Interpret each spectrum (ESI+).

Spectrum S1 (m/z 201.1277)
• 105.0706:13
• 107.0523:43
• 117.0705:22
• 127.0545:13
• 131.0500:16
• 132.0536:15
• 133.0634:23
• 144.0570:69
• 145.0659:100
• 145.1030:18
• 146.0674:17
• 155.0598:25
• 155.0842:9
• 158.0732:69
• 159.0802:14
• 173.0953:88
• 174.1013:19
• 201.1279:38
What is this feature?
Composition C14H17O+; not identified further. tR 5.3 min.

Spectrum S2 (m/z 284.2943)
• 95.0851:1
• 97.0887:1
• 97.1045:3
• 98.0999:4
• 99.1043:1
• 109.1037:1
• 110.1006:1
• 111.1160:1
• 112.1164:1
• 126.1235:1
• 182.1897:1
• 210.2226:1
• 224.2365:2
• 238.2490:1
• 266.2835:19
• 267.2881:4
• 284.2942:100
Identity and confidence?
Ion C18H38NO+, likely [M+H]+ of C18H37NO; structure open. tR 8.4 min.
Possible structures for C18H37NO [M+H]+ (probability): N-octadecylidenehydroxylamine, CCCCCCCCCCCCCCCCCC=NO, p=0.32; N-octadecan-2-ylidenehydroxylamine, CCCCCCCCCCCCCCCCC(C)=NO, p=0.13; something else, p=0.55

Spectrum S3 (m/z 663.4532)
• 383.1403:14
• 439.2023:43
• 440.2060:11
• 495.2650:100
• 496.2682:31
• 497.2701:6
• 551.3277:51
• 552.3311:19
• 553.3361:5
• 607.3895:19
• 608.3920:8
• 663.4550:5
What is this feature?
[M+H]+ of Tris(2,4-di-tert-butylphenyl)phosphate (C42H63O4P); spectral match. CC(C)(C)c1ccc(OP(=O)(Oc2ccc(C(C)(C)C)cc2C(C)(C)C)Oc2ccc(C(C)(C)C)cc2C(C)(C)C)c(C(C)(C)C)c1. tR 10.2 min.

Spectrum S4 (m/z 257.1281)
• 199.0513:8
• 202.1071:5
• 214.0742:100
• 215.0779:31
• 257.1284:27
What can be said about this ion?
Composition C15H17N2O2+; not identified further. tR 3.0 min.

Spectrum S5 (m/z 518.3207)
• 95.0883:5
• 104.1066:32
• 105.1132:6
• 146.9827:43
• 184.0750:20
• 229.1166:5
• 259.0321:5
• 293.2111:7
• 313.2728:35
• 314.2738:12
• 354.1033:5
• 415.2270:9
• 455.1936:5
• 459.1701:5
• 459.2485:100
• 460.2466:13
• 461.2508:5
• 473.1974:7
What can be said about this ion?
[M+Na]+ of LPC 16:0, C24H50NO7P. tR 6.0 min.

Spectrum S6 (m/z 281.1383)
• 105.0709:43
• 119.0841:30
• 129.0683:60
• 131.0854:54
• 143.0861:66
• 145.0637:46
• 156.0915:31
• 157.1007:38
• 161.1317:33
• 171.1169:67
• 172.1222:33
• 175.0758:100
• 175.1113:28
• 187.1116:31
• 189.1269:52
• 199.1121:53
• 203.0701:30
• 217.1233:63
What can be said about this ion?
Ion C15H21O5+, likely [M+H]+ of C15H20O5; structure open. tR 4.2 min.
Possible structures for C15H20O5 [M+H]+ (probability): Koningic acid, CC(C)C1CCC2(CO2)C2C(=O)OCC(C(=O)O)=CC12, p=0.25; CC(C)C1CCC2=C(C(=O)OC2)C1C=C(CO)C(=O)O, p=0.15; aspergilloid C, CC(C)C1CCC(C(=O)O)C2C(=O)CC(C(=O)O)=CC12, p=0.05; something else, p=0.55

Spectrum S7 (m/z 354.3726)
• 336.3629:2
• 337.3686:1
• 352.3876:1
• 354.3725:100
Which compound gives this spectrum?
Composition C23H48NO+; not identified further. tR 9.5 min.

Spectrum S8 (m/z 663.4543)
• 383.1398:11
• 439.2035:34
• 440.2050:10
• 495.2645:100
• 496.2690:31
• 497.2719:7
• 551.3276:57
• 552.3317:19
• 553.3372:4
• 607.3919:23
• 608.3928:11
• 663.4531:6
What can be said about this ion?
C42H63O4P, seen as [M+H]+. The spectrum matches Tris(2,4-di-tert-butylphenyl)phosphate, CC(C)(C)c1ccc(OP(=O)(Oc2ccc(C(C)(C)C)cc2C(C)(C)C)Oc2ccc(C(C)(C)C)cc2C(C)(C)C)c(C(C)(C)C)c1 (MSI level 2). tR 10.2 min.

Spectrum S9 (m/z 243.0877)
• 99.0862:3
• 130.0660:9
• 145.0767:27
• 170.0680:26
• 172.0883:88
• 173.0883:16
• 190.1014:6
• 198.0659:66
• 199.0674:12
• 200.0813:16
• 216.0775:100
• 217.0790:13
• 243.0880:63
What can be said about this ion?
Losses: CHN (hydrogen cyanide) to 216.0775. Neutral formula C12H10N4O2 ([M+H]+); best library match lumichrome, SMILES Cc1cc2nc3[nH]c(=O)[nH]c(=O)c3nc2cc1C. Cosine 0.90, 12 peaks. tR 3.3 min.

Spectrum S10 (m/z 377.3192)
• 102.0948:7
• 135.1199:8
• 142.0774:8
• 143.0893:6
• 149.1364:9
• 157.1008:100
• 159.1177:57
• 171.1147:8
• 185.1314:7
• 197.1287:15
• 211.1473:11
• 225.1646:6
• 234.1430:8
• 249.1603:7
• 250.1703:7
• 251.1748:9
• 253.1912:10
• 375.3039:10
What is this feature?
Composition C28H41+; not identified further. Another ion of the same compound would help confirm this. tR 8.1 min.

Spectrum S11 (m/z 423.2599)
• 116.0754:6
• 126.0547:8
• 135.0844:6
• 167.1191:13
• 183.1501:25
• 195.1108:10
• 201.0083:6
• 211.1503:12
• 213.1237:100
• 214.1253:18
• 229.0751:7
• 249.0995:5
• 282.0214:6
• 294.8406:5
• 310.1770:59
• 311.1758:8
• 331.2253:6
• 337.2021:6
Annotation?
Ion C21H35N4O5+, likely [M+H]+ of C21H34N4O5; structure open. tR 2.2 min.
Possible structures for C21H34N4O5 [M+H]+ (probability): CC(C)CC(N)C(=O)N1CCCC1C(=O)N1CCCC1C(=O)N1CCCC1C(=O)O (in silico), p=0.10; CCC(C)C(N)C(=O)N1CCCC1C(=O)N1CCCC1C(=O)N1CCCC1C(=O)O (in silico), p=0.09; something else, p=0.81

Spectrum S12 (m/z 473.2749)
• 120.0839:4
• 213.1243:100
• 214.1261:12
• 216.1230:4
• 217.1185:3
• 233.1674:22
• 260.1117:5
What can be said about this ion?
Composition C25H37N4O5+; not identified further. Class: Polypeptides. tR 3.0 min.

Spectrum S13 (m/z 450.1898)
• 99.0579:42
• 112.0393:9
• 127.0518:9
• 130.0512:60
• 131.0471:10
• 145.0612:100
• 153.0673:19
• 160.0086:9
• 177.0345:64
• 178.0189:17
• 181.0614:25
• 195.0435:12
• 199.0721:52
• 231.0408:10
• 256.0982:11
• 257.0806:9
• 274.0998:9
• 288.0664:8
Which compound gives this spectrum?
Ion C18H32N3O8S+, likely [M+H]+ of C18H31N3O8S; structure open. tR 2.9 min.

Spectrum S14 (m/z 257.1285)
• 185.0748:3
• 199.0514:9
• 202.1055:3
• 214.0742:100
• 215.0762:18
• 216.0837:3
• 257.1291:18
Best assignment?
Composition C15H17N2O2+; not identified further. tR 3.0 min.

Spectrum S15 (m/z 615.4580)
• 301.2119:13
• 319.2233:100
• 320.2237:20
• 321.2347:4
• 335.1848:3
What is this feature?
Composition C36H64NaO6+; not identified further. Class: Fatty Acyls. tR 6.1 min.

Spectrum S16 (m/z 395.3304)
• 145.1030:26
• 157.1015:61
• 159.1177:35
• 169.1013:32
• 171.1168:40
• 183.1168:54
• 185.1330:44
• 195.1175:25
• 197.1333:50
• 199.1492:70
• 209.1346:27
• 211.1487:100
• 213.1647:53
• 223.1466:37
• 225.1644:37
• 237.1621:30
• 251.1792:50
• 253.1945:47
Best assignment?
Composition C28H43O+; not identified further. tR 7.2 min.

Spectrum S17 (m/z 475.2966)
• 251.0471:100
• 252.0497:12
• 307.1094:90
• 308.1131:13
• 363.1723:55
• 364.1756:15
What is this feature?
Ion C28H44O4P+, likely [M+H]+ of C28H43O4P; structure open. tR 7.1 min.
Possible structures for C28H43O4P [M+H]+ (probability): bis(2,4-ditert-butylphenyl) hydrogen phosphate, CC(C)(C)c1ccc(OP(=O)(O)Oc2ccc(C(C)(C)C)cc2C(C)(C)C)c(C(C)(C)C)c1, p=0.30; bis(2,6-ditert-butylphenyl) hydrogen phosphate, CC(C)(C)c1cccc(C(C)(C)C)c1OP(=O)(O)Oc1c(C(C)(C)C)cccc1C(C)(C)C, p=0.07; CC(C)(C)CC(C)(C)c1ccc(OP(=O)(O)Oc2ccc(C(C)(C)CC(C)(C)C)cc2)cc1, p=0.04; bis(3,5-ditert-butylphenyl) hydrogen phosphate, CC(C)(C)c1cc(OP(=O)(O)Oc2cc(C(C)(C)C)cc(C(C)(C)C)c2)cc(C(C)(C)C)c1, p=0.03; something else, p=0.56

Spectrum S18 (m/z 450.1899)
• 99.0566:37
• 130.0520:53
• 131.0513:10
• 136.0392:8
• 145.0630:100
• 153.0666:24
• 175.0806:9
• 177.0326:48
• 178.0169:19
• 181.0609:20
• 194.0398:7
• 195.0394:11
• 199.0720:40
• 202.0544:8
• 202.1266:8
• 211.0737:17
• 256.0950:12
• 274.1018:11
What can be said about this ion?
Fragments: 199.0720 C8H11N2O4+, 195.0394 C8H7N2O4+, 181.0609 C8H9N2O3+, 178.0169 C5H8NO4S+, 177.0326 C5H9N2O3S+, 153.0666 C7H9N2O2+. Ion C18H32N3O8S+, likely [M+H]+ of C18H31N3O8S; structure open. tR 2.8 min.

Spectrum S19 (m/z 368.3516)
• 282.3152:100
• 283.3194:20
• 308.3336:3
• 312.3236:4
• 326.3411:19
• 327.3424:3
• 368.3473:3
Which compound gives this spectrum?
Composition C23H46NO2+; not identified further. tR 9.0 min.

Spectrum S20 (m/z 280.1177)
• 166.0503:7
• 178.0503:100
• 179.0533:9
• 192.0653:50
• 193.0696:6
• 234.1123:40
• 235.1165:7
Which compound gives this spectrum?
Ion C14H18NO5+, likely [M+H]+ of C14H17NO5; structure open. Class: Carboxylic acids and derivatives. tR 3.5 min.
Possible structures for C14H17NO5 [M+H]+ (probability): CC(C)CC(C(=O)O)N1Cc2c(O)cc(O)cc2C1=O (in silico), p=0.22; something else, p=0.78

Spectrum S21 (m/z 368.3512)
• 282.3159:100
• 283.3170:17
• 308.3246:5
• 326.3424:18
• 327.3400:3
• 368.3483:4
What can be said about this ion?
Fragment formulas: 326.3424 C21H44NO+, 282.3159 C19H40N+. Composition C23H46NO2+; not identified further. tR 9.0 min.

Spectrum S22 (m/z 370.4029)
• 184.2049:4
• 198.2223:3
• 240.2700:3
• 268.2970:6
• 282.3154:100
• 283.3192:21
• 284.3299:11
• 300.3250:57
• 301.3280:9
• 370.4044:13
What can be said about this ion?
Assigned ions: 300.3250 C19H42NO+, 282.3154 C19H40N+. Composition C24H52NO+; not identified further. Class: Organonitrogen compounds. tR 11.4 min.

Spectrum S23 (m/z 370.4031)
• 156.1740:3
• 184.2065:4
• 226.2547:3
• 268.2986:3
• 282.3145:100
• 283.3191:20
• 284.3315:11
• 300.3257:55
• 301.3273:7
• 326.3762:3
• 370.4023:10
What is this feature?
Peaks explained: 300.3257 C19H42NO+, 284.3315 C19H42N+, 282.3145 C19H40N+. Composition C24H52NO+; not identified further. tR 11.3 min.

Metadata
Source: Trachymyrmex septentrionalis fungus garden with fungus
Acquired on: maXis
Sample metadata: method: C18 reverse phase, ESI positive, maXis Q-TOF; extract: dichloromethane-methanol 2:1; material: fungus garden; strain: JKS1884
Data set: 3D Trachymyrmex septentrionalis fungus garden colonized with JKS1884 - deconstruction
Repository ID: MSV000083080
